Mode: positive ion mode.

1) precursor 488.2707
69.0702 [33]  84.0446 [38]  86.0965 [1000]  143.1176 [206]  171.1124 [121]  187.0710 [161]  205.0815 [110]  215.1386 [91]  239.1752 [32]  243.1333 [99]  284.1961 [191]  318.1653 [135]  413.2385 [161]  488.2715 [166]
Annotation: Composition C21H38N5O8+; not identified further. This ion alone may not settle the call. Retention 7.0 min.
Assigned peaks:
- m/z 86.0965 C5H12N+
- m/z 143.1176 C7H15N2O+
- m/z 171.1124 C8H15N2O2+
- m/z 187.0710 C7H11N2O4+
- m/z 205.0815 C7H13N2O5+
- m/z 215.1386 C10H19N2O3+
- m/z 243.1333 C11H19N2O4+
- m/z 284.1961 C14H26N3O3+
- m/z 318.1653 C13H24N3O6+
- m/z 413.2385 C19H33N4O6+ loss of C2H5NO2
- m/z 488.2715 C21H38N5O8+ precursor

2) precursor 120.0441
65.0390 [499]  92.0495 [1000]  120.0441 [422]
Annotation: Best structure, with high confidence: 2-Aminobenzoic acid, Nc1ccccc1C(=O)O (C7H7NO2, [M+H-H2O]+). Retention 7.0 min.
Candidates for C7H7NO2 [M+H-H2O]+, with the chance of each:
- 2-Aminobenzoic acid, Nc1ccccc1C(=O)O (95%)
- something else (5%)
Assigned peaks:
- m/z 65.0390 C5H5+ loss of C2HNO
- m/z 92.0495 C6H6N+ loss of CO
- m/z 120.0441 C7H6NO+ precursor

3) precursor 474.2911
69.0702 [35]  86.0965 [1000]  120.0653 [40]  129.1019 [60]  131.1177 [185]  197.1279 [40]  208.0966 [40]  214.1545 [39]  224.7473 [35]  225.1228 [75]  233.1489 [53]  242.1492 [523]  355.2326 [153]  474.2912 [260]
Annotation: C21H40N5O7+; most likely C21H39N5O7 as [M+H]+. No structure assigned. Retention 7.0 min.
Assigned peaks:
- m/z 86.0965 C5H12N+
- m/z 120.0653 C4H10NO3+
- m/z 129.1019 C6H13N2O+
- m/z 131.1177 C6H15N2O+
- m/z 197.1279 C10H17N2O2+
- m/z 208.0966 C11H14NO3+
- m/z 225.1228 C11H17N2O3+
- m/z 233.1489 C10H21N2O4+
- m/z 242.1492 C11H20N3O3+
- m/z 355.2326 C17H31N4O4+
- m/z 474.2912 C21H40N5O7+ precursor

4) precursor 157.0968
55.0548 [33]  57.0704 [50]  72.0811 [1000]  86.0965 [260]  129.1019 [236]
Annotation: Composition C7H13N2O2+; not identified further. Retention 7.0 min.
Assigned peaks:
- m/z 57.0704 C4H9+
- m/z 72.0811 C4H10N+ loss of C3H3NO2
- m/z 86.0965 C5H12N+ loss of C2HNO2
- m/z 129.1019 C6H13N2O+ loss of CO

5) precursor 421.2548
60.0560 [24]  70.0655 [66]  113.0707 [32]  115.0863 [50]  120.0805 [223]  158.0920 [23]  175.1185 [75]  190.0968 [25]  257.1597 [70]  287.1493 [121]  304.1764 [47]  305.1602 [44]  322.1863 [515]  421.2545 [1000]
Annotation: C20H33N6O4+; most likely C20H32N6O4 as [M+H]+. No structure assigned. Likely class: Polypeptides. Retention 7.0 min.
Candidates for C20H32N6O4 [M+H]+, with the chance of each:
- Phe-Arg-Val, CC(C)C(NC(=O)C(CCCN=C(N)N)NC(=O)C(N)Cc1ccccc1)C(=O)O (48%)
- something else (52%)
Assigned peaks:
- m/z 70.0655 C4H8N+
- m/z 113.0707 C5H9N2O+
- m/z 115.0863 C5H11N2O+
- m/z 120.0805 C8H10N+
- m/z 158.0920 C6H12N3O2+
- m/z 175.1185 C6H15N4O2+
- m/z 190.0968 C10H12N3O+
- m/z 257.1597 C11H21N4O3+
- m/z 287.1493 C15H19N4O2+
- m/z 304.1764 C15H22N5O2+
- m/z 305.1602 C15H21N4O3+
- m/z 322.1863 C15H24N5O3+ loss of C5H9NO
- m/z 421.2545 C20H33N6O4+ precursor

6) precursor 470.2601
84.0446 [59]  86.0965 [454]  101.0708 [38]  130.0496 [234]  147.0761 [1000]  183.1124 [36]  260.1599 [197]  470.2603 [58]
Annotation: C21H36N5O7+; most likely C21H35N5O7 as [M+H]+. No structure assigned. Likely class: Polypeptides. Retention 7.0 min.
Assigned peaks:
- m/z 84.0446 C4H6NO+
- m/z 86.0965 C5H12N+
- m/z 130.0496 C5H8NO3+
- m/z 147.0761 C5H11N2O3+
- m/z 260.1599 C11H22N3O4+
- m/z 470.2603 C21H36N5O7+ precursor

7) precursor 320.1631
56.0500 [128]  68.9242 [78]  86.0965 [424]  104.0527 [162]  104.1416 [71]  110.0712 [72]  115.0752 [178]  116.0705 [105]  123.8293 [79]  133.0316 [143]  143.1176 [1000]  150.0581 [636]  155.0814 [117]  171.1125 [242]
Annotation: C13H26N3O4S+; most likely C13H25N3O4S as [M+H]+. No structure assigned. Retention 7.0 min.
Candidates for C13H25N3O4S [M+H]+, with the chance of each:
- Gly-Leu-Met, CSCCC(NC(=O)C(CC(C)C)NC(=O)CN)C(=O)O (20%)
- Gly-Ile-Met, CCC(C)C(NC(=O)CN)C(=O)NC(CCSC)C(=O)O (4%)
- something else (76%)
Assigned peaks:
- m/z 56.0500 C3H6N+
- m/z 86.0965 C5H12N+
- m/z 104.0527 C4H10NS+
- m/z 110.0712 C5H8N3+
- m/z 115.0752 C6H11O2+
- m/z 116.0705 C5H10NO2+
- m/z 133.0316 C5H9O2S+
- m/z 143.1176 C7H15N2O+
- m/z 150.0581 C5H12NO2S+
- m/z 155.0814 C7H11N2O2+
- m/z 171.1125 C8H15N2O2+

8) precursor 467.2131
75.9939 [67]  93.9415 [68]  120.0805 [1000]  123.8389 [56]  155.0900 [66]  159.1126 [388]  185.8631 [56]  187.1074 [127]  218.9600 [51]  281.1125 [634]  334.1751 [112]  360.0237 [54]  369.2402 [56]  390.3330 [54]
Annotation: C21H31N4O8+; most likely C21H30N4O8 as [M+H]+. No structure assigned. Likely class: Polypeptides. Retention 7.0 min.
Candidates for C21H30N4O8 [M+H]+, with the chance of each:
- CC(C)C(NC(=O)C(N)CO)C(=O)NC(Cc1ccccc1)C(=O)NC(CC(=O)O)C(=O)O (in silico) (12%)
- something else (88%)
Assigned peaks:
- m/z 120.0805 C8H10N+
- m/z 159.1126 C7H15N2O2+
- m/z 187.1074 C8H15N2O3+
- m/z 281.1125 C13H17N2O5+
- m/z 334.1751 C17H24N3O4+

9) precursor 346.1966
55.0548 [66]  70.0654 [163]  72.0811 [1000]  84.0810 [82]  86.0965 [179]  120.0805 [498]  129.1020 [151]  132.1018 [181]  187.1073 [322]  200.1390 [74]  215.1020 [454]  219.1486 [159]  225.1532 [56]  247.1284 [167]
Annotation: C15H28N3O6+; most likely C15H27N3O6 as [M+H]+. No structure assigned. Likely class: Polypeptides. Retention 7.1 min.
Candidates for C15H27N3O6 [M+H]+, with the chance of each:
- Val-Asp-Ile, CCC(C)C(NC(=O)C(CC(=O)O)NC(=O)C(N)C(C)C)C(=O)O (9%)
- Val-Asp-Leu, CC(C)CC(NC(=O)C(CC(=O)O)NC(=O)C(N)C(C)C)C(=O)O (7%)
- something else (84%)
Assigned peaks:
- m/z 55.0548 C4H7+
- m/z 70.0654 C4H8N+
- m/z 72.0811 C4H10N+
- m/z 84.0810 C5H10N+
- m/z 86.0965 C5H12N+
- m/z 120.0805 C8H10N+
- m/z 129.1020 C6H13N2O+
- m/z 132.1018 C6H14NO2+
- m/z 187.1073 C8H15N2O3+
- m/z 200.1390 C9H18N3O2+
- m/z 215.1020 C9H15N2O4+
- m/z 219.1486 C13H19N2O+
- m/z 247.1284 C10H19N2O5+ loss of C5H9NO

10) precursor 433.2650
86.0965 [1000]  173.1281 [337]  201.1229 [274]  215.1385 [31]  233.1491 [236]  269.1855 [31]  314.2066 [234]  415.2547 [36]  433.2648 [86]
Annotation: C19H37N4O7+; most likely C19H36N4O7 as [M+H]+. No structure assigned. Retention 7.1 min.
Assigned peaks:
- m/z 86.0965 C5H12N+
- m/z 173.1281 C8H17N2O2+
- m/z 201.1229 C9H17N2O3+
- m/z 233.1491 C10H21N2O4+
- m/z 314.2066 C15H28N3O4+
- m/z 433.2648 C19H37N4O7+ precursor

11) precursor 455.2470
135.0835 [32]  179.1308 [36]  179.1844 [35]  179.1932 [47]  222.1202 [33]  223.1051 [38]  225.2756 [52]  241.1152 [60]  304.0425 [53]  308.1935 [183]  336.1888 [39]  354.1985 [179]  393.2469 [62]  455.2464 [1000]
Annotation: C19H36N4NaO7+; most likely C19H36N4O7 as [M+Na]+. No structure assigned. This ion alone may not settle the call. Retention 7.1 min.
Assigned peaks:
- m/z 179.1308 C11H17NO+•
- m/z 222.1202 C9H17N3NaO2+
- m/z 223.1051 C9H16N2NaO3+
- m/z 241.1152 C9H18N2NaO4+
- m/z 308.1935 C14H27N3NaO3+
- m/z 336.1888 C15H27N3NaO4+
- m/z 354.1985 C15H29N3NaO5+
- m/z 393.2469 C18H34N4NaO4+ loss of CH2O3
- m/z 455.2464 C19H36N4NaO7+ precursor

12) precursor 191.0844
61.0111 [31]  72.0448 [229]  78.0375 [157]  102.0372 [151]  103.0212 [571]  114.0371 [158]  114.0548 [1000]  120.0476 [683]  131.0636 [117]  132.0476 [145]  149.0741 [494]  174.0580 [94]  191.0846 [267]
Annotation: Composition C7H15N2O2S+; not identified further. Likely class: Carboxylic acids and derivatives. Retention 7.1 min.
Assigned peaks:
- m/z 72.0448 C3H6NO+
- m/z 78.0375 C2H8NS+
- m/z 102.0372 C4H8NS+ loss of C3H7NO2
- m/z 103.0212 C4H7OS+ loss of C3H8N2O
- m/z 114.0371 C5H8NS+ loss of C2H7NO2
- m/z 114.0548 C5H8NO2+ loss of C2H7NS
- m/z 120.0476 C4H10NOS+ loss of C3H5NO
- m/z 131.0636 C5H11N2S+ loss of C2H4O2
- m/z 132.0476 C5H10NOS+ loss of C2H5NO
- m/z 149.0741 C5H13N2OS+ loss of C2H2O
- m/z 174.0580 C7H12NO2S+ loss of NH3
- m/z 191.0846 C7H15N2O2S+ precursor

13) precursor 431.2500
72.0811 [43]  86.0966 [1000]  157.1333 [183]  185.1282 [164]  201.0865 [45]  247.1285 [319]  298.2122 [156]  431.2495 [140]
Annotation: C19H35N4O7+; most likely C19H34N4O7 as [M+H]+. No structure assigned. Likely class: Polypeptides. Retention 7.2 min.
Assigned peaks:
- m/z 72.0811 C4H10N+
- m/z 86.0966 C5H12N+
- m/z 157.1333 C8H17N2O+
- m/z 185.1282 C9H17N2O2+
- m/z 201.0865 C8H13N2O4+
- m/z 247.1285 C10H19N2O5+
- m/z 298.2122 C15H28N3O3+
- m/z 431.2495 C19H35N4O7+ precursor

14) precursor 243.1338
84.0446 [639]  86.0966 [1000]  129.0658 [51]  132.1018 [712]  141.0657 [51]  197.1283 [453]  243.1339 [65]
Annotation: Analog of Pyroglutamylvaline (CC(C)C(NC(=O)C1CCC(=O)N1)C(=O)O); mass difference +14.0157, +CH2. Likely C11H18N2O4, observed as [M+H]+. Suggests one more CH2 (methylated form or homolog). The formula is firmer than the structure. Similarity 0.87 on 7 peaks. Retention 7.2 min.
Assigned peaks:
- m/z 84.0446 C4H6NO+
- m/z 86.0966 C5H12N+
- m/z 129.0658 C5H9N2O2+
- m/z 132.1018 C6H14NO2+
- m/z 197.1283 C10H17N2O2+ loss of CH2O2
- m/z 243.1339 C11H19N2O4+ precursor

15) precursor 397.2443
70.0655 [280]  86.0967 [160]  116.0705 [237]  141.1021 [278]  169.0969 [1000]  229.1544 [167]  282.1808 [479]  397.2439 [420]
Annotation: C19H33N4O5+; most likely C19H32N4O5 as [M+H]+. No structure assigned. Likely class: Polypeptides. Retention 7.3 min.
Candidates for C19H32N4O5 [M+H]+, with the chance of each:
- CC(C)CC(NC(=O)C1CCCN1C(=O)C(C)N)C(=O)N1CCCC1C(=O)O (in silico) (9%)
- CCC(C)C(NC(=O)C1CCCN1C(=O)C(C)N)C(=O)N1CCCC1C(=O)O (in silico) (6%)
- something else (85%)
Assigned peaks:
- m/z 70.0655 C4H8N+
- m/z 86.0967 C5H12N+
- m/z 116.0705 C5H10NO2+
- m/z 141.1021 C7H13N2O+
- m/z 169.0969 C8H13N2O2+
- m/z 229.1544 C11H21N2O3+
- m/z 282.1808 C14H24N3O3+
- m/z 397.2439 C19H33N4O5+ precursor

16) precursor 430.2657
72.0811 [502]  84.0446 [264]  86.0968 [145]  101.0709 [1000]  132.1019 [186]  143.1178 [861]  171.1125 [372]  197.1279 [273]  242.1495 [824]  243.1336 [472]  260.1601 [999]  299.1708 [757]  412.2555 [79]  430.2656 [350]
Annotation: C19H36N5O6+; most likely C19H35N5O6 as [M+H]+. No structure assigned. Retention 7.3 min.
Assigned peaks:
- m/z 72.0811 C4H10N+
- m/z 84.0446 C4H6NO+
- m/z 86.0968 C5H12N+
- m/z 101.0709 C4H9N2O+
- m/z 132.1019 C6H14NO2+
- m/z 143.1178 C7H15N2O+
- m/z 171.1125 C8H15N2O2+
- m/z 197.1279 C10H17N2O2+
- m/z 242.1495 C11H20N3O3+
- m/z 243.1336 C11H19N2O4+
- m/z 260.1601 C11H22N3O4+
- m/z 299.1708 C13H23N4O4+
- m/z 412.2555 C19H34N5O5+ loss of H2O
- m/z 430.2656 C19H36N5O6+ precursor

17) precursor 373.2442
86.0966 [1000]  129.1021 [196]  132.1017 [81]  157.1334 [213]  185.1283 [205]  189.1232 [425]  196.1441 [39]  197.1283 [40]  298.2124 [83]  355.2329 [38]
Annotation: C17H33N4O5+; most likely C17H32N4O5 as [M+H]+. No structure assigned. Likely class: Polypeptides. Retention 7.3 min.
Assigned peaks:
- m/z 86.0966 C5H12N+
- m/z 129.1021 C6H13N2O+
- m/z 132.1017 C6H14NO2+
- m/z 157.1334 C8H17N2O+
- m/z 185.1283 C9H17N2O2+
- m/z 189.1232 C8H17N2O3+
- m/z 298.2124 C15H28N3O3+ loss of C2H5NO2

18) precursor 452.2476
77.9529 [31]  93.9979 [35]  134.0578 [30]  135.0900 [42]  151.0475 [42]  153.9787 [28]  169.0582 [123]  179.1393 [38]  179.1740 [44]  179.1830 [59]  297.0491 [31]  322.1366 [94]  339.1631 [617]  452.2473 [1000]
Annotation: C19H35N5NaO6+; most likely C19H35N5O6 as [M+Na]+. No structure assigned. This ion alone may not settle the call. Retention 7.3 min.
Assigned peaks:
- m/z 134.0578 C6H9NNaO+
- m/z 151.0475 C5H8N2NaO2+
- m/z 169.0582 C5H10N2NaO3+
- m/z 179.1393 C7H19N2O3+
- m/z 322.1366 C13H21N3NaO5+
- m/z 339.1631 C13H24N4NaO5+
- m/z 452.2473 C19H35N5NaO6+ precursor

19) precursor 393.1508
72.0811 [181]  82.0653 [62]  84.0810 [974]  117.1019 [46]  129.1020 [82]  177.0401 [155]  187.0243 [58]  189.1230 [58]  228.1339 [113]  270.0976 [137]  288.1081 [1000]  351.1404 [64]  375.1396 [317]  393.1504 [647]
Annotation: C16H29N2O5S2+; most likely C16H28N2O5S2 as [M+H]+. No structure assigned. Retention 7.3 min.
Assigned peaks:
- m/z 72.0811 C4H10N+
- m/z 82.0653 C5H8N+
- m/z 84.0810 C5H10N+
- m/z 117.1019 C5H13N2O+
- m/z 129.1020 C6H13N2O+
- m/z 177.0401 C7H13OS2+
- m/z 187.0243 C8H11OS2+
- m/z 189.1230 C8H17N2O3+
- m/z 270.0976 C13H20NOS2+
- m/z 288.1081 C13H22NO2S2+
- m/z 351.1404 C14H27N2O4S2+ loss of C2H2O
- m/z 375.1396 C16H27N2O4S2+ loss of H2O
- m/z 393.1504 C16H29N2O5S2+ precursor

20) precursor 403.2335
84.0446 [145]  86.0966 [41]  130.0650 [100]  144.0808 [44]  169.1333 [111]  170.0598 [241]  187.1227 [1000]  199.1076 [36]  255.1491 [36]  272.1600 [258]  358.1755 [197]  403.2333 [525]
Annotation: C21H31N4O4+; most likely C21H30N4O4 as [M+H]+. No structure assigned. Likely class: Carboxylic acids and derivatives. Retention 7.3 min.
Candidates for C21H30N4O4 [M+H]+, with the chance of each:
- CC(C)CC(NC(=O)C(Cc1c[nH]c2ccccc12)N(C)C)C(=O)NCC(=O)O (in silico) (12%)
- something else (88%)
Assigned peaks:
- m/z 84.0446 C4H6NO+
- m/z 86.0966 C5H12N+
- m/z 130.0650 C9H8N+
- m/z 144.0808 C10H10N+
- m/z 169.1333 C9H17N2O+
- m/z 170.0598 C11H8NO+
- m/z 187.1227 C12H15N2+
- m/z 272.1600 C12H22N3O4+
- m/z 358.1755 C19H24N3O4+ loss of C2H7N
- m/z 403.2333 C21H31N4O4+ precursor

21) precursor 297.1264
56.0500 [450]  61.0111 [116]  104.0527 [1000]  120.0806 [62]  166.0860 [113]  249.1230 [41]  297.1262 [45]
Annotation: Putatively H-Met-Phe-OH (C14H20N2O3S, [M+H]+): CSCCC(N)C(=O)NC(Cc1ccccc1)C(=O)O No standard was run, so an isomer is possible. Belongs to Organic acids and derivatives > Carboxylic acids and derivatives. Retention 7.3 min.
Assigned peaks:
- m/z 56.0500 C3H6N+
- m/z 61.0111 C2H5S+
- m/z 104.0527 C4H10NS+
- m/z 120.0806 C8H10N+ phenylalanine immonium
- m/z 166.0860 C9H12NO2+
- m/z 249.1230 C13H17N2O3+ loss of CH4S
- m/z 297.1262 C14H21N2O3S+ precursor

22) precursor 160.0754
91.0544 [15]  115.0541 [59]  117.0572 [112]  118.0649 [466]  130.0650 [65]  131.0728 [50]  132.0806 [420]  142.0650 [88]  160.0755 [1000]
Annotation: [M+H]+ of Indole-3-acetaldehyde (C10H9NO); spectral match. O=CCc1c[nH]c2ccccc12. Compound class: Indoles and derivatives. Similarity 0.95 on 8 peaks. Retention 7.3 min.
Assigned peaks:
- m/z 91.0544 C7H7+ loss of C3H3NO
- m/z 115.0541 C9H7+ loss of CH3NO
- m/z 117.0572 C8H7N+•
- m/z 118.0649 C8H8N+ loss of C2H2O
- m/z 130.0650 C9H8N+ indolylmethyl (quinolinium)
- m/z 131.0728 C9H9N+•
- m/z 132.0806 C9H10N+ loss of CO
- m/z 142.0650 C10H8N+ loss of H2O
- m/z 160.0755 C10H10NO+ precursor

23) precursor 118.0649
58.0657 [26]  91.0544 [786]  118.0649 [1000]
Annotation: Composition C8H8N+; not identified further. Likely class: Indoles and derivatives. Possibly formed in the source. Retention 7.3 min.
Assigned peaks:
- m/z 91.0544 C7H7+ loss of HCN
- m/z 118.0649 C8H8N+ precursor

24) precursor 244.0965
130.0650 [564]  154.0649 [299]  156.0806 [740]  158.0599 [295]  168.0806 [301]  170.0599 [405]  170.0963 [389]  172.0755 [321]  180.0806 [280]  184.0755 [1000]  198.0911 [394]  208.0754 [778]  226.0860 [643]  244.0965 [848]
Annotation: Level 4: C14H13NO3 | [M+H]+. Retention 7.4 min.
Assigned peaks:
- m/z 130.0650 C9H8N+
- m/z 154.0649 C11H8N+ loss of C3H6O3
- m/z 156.0806 C11H10N+ loss of C3H4O3
- m/z 158.0599 C10H8NO+ loss of C4H6O2
- m/z 168.0806 C12H10N+ loss of C2H4O3
- m/z 170.0599 C11H8NO+ loss of C3H6O2
- m/z 170.0963 C12H12N+ loss of C2H2O3
- m/z 172.0755 C11H10NO+ loss of C3H4O2
- m/z 180.0806 C13H10N+ loss of CH2O2 + H2O
- m/z 184.0755 C12H10NO+ loss of C2H4O2
- m/z 198.0911 C13H12NO+ loss of CH2O2
- m/z 208.0754 C14H10NO+ loss of 2 H2O
- m/z 226.0860 C14H12NO2+ loss of H2O
- m/z 244.0965 C14H14NO3+ precursor

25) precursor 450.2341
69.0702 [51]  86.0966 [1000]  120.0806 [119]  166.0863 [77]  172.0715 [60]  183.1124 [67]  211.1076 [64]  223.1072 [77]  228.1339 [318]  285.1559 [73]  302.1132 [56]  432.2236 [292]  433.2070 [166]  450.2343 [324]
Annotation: C21H32N5O6+; most likely C21H31N5O6 as [M+H]+. No structure assigned. Likely class: Polypeptides. Retention 7.4 min.
Candidates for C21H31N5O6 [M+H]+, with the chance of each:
- CCC(C)C(N)C(=O)NC(CC(N)=O)C(=O)NCC(=O)NC(Cc1ccccc1)C(=O)O (in silico) (17%)
- something else (83%)
Assigned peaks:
- m/z 69.0702 C5H9+
- m/z 86.0966 C5H12N+
- m/z 120.0806 C8H10N+
- m/z 166.0863 C9H12NO2+
- m/z 172.0715 C6H10N3O3+
- m/z 183.1124 C9H15N2O2+
- m/z 211.1076 C10H15N2O3+
- m/z 223.1072 C11H15N2O3+
- m/z 228.1339 C10H18N3O3+
- m/z 285.1559 C12H21N4O4+
- m/z 302.1132 C15H16N3O4+
- m/z 432.2236 C21H30N5O5+ loss of H2O
- m/z 433.2070 C21H29N4O6+ loss of NH3
- m/z 450.2343 C21H32N5O6+ precursor

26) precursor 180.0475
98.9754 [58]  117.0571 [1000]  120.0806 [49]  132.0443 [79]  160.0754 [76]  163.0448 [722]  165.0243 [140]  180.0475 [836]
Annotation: C9H10NOS+; most likely C9H9NOS as [M+H]+. No structure assigned. Likely class: Indoles and derivatives. Retention 7.4 min.
Candidates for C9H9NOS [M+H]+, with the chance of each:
- 3-methylsulfinyl-1H-indole, CS(=O)c1c[nH]c2ccccc12 (20%)
- something else (80%)
Assigned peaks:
- m/z 117.0571 C8H7N+•
- m/z 120.0806 C8H10N+ loss of COS
- m/z 132.0443 C8H6NO+ loss of CH4S
- m/z 163.0448 C9H9NS+•
- m/z 165.0243 C8H7NOS+•
- m/z 180.0475 C9H10NOS+ precursor

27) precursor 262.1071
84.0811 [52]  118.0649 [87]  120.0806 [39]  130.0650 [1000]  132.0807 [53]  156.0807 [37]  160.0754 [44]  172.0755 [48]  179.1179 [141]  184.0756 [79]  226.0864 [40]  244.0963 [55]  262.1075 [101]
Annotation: Composition C14H16NO4+; not identified further. Retention 7.4 min.
Assigned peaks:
- m/z 84.0811 C5H10N+
- m/z 118.0649 C8H8N+
- m/z 130.0650 C9H8N+
- m/z 132.0807 C9H10N+
- m/z 160.0754 C10H10NO+
- m/z 172.0755 C11H10NO+ loss of C3H6O3
- m/z 184.0756 C12H10NO+ loss of C2H6O3
- m/z 244.0963 C14H14NO3+ loss of H2O
- m/z 262.1075 C14H16NO4+ precursor

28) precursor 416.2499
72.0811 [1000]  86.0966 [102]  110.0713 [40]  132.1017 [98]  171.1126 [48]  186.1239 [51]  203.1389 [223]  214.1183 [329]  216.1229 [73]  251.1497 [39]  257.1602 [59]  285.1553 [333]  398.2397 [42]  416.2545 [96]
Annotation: C18H34N5O6+; most likely C18H33N5O6 as [M+H]+. No structure assigned. Retention 7.4 min.
Assigned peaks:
- m/z 72.0811 C4H10N+
- m/z 86.0966 C5H12N+
- m/z 132.1017 C6H14NO2+
- m/z 171.1126 C8H15N2O2+
- m/z 186.1239 C8H16N3O2+
- m/z 203.1389 C9H19N2O3+
- m/z 214.1183 C9H16N3O3+
- m/z 257.1602 C11H21N4O3+
- m/z 285.1553 C12H21N4O4+
- m/z 398.2397 C18H32N5O5+ loss of H2O
- m/z 416.2545 C18H34N5O6+ precursor

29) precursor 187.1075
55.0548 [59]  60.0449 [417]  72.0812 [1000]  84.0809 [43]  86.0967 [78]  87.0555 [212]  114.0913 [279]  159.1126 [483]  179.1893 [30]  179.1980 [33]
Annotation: Composition C8H15N2O3+; not identified further. Likely class: Carboxylic acids and derivatives. Retention 7.4 min.
Candidates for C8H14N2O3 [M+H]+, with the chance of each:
- 3-(hydroxymethyl)-6-propan-2-ylpiperazine-2,5-dione, CC(C)C1NC(=O)C(CO)NC1=O (33%)
- something else (67%)
Assigned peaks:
- m/z 55.0548 C4H7+
- m/z 60.0449 C2H6NO+
- m/z 72.0812 C4H10N+
- m/z 84.0809 C5H10N+
- m/z 86.0967 C5H12N+
- m/z 87.0555 C3H7N2O+
- m/z 114.0913 C6H12NO+ loss of C2H3NO2
- m/z 159.1126 C7H15N2O2+ loss of CO

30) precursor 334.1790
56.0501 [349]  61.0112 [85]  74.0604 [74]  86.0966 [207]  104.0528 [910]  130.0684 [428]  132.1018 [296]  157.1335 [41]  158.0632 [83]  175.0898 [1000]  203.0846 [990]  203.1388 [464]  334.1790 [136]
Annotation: C14H28N3O4S+; most likely C14H27N3O4S as [M+H]+. No structure assigned. Likely class: Carboxylic acids and derivatives. Retention 7.5 min.
Candidates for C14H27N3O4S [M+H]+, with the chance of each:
- Met-Ala-Leu, CSCCC(N)C(=O)NC(C)C(=O)NC(CC(C)C)C(=O)O (20%)
- Met-Ala-Ile, CCC(C)C(NC(=O)C(C)NC(=O)C(N)CCSC)C(=O)O (3%)
- something else (77%)
Assigned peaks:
- m/z 56.0501 C3H6N+
- m/z 61.0112 C2H5S+
- m/z 74.0604 C3H8NO+
- m/z 86.0966 C5H12N+
- m/z 104.0528 C4H10NS+
- m/z 130.0684 C6H12NS+
- m/z 132.1018 C6H14NO2+
- m/z 157.1335 C8H17N2O+
- m/z 158.0632 C7H12NOS+
- m/z 175.0898 C7H15N2OS+
- m/z 203.0846 C8H15N2O2S+
- m/z 203.1388 C9H19N2O3+
- m/z 334.1790 C14H28N3O4S+ precursor

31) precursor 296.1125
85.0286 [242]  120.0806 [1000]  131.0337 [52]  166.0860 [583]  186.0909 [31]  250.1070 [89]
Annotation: C14H18NO6+; most likely C14H17NO6 as [M+H]+. No structure assigned. Likely class: Carboxylic acids and derivatives. Retention 7.5 min.
Candidates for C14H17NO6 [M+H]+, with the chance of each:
- O=C(CCC(O)C(=O)O)NC(Cc1ccccc1)C(=O)O (in silico) (20%)
- 2-[[(1R)-1-carboxy-2-phenylethyl]amino]pentanedioic acid, O=C(O)CCC(NC(Cc1ccccc1)C(=O)O)C(=O)O (3%)
- something else (77%)
Assigned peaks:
- m/z 85.0286 C4H5O2+
- m/z 120.0806 C8H10N+
- m/z 131.0337 C5H7O4+
- m/z 166.0860 C9H12NO2+
- m/z 250.1070 C13H16NO4+ loss of CH2O2

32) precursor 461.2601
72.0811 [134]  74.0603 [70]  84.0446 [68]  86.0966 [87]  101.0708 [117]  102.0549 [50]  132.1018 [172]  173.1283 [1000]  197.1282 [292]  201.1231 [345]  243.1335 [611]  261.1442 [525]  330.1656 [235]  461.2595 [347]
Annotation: C20H37N4O8+; most likely C20H36N4O8 as [M+H]+. No structure assigned. Retention 7.5 min.
Assigned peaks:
- m/z 72.0811 C4H10N+
- m/z 74.0603 C3H8NO+
- m/z 84.0446 C4H6NO+
- m/z 86.0966 C5H12N+
- m/z 101.0708 C4H9N2O+
- m/z 102.0549 C4H8NO2+
- m/z 132.1018 C6H14NO2+
- m/z 173.1283 C8H17N2O2+
- m/z 197.1282 C10H17N2O2+
- m/z 201.1231 C9H17N2O3+
- m/z 243.1335 C11H19N2O4+
- m/z 261.1442 C11H21N2O5+
- m/z 330.1656 C14H24N3O6+
- m/z 461.2595 C20H37N4O8+ precursor

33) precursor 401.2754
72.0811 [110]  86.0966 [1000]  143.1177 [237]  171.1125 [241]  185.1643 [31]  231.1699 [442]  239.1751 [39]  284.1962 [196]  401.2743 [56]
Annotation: C19H37N4O5+; most likely C19H36N4O5 as [M+H]+. No structure assigned. Retention 7.5 min.
Assigned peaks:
- m/z 72.0811 C4H10N+
- m/z 86.0966 C5H12N+
- m/z 143.1177 C7H15N2O+
- m/z 171.1125 C8H15N2O2+
- m/z 231.1699 C11H23N2O3+
- m/z 284.1962 C14H26N3O3+
- m/z 401.2743 C19H37N4O5+ precursor

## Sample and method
Method: positive ionization, MS/MS, C18 HPLC-HRMS
Run type: pooled QC
Data set: Comparative metabolomics with Metaboseek reveals functions of peroxisomal alpha-oxidation in C. elegans
Tags: metabolomics, C. elegans, alpha-oxidation, beta-oxidation, peroxisome, comparative
